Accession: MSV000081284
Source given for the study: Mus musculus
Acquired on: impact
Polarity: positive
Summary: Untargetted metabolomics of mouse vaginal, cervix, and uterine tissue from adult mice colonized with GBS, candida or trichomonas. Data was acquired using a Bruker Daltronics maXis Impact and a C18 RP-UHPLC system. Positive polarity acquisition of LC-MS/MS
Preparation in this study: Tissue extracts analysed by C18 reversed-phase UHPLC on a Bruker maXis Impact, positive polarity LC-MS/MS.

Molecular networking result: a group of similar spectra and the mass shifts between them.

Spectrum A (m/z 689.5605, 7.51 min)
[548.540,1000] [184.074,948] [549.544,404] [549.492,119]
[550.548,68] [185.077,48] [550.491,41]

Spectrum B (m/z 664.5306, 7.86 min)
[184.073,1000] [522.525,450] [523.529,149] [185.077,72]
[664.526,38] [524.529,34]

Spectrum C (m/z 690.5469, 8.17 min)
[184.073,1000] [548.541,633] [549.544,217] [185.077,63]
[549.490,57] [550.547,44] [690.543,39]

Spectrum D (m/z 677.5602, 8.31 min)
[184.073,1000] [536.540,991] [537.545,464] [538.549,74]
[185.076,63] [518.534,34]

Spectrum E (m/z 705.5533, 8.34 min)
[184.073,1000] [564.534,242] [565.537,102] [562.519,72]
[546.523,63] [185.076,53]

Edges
C - B: 26.016 (+C2H2)
C - A: 0.986 (+O -HN)
A - D: 12.000 (+C)
E - D: 27.993 (+CO)

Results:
B: ether phosphatidylcholine; PC O-28:0; C36H74NO7P; [M+H]+. Only the total of carbons and double bonds is known.
C: Lipid: PC O-30:1 (C38H76NO7P, [M+H]+). Sum composition; the individual chains are not resolved.
A: Composition C38H78N2O6P+; not identified further. Class: Organic phosphoric acids and derivatives. (p = 0.99)
D: Composition C37H78N2O6P+; not identified further. Class: Organic phosphoric acids and derivatives.
E: Composition C38H78N2O7P+; not identified further. (p = 0.96)
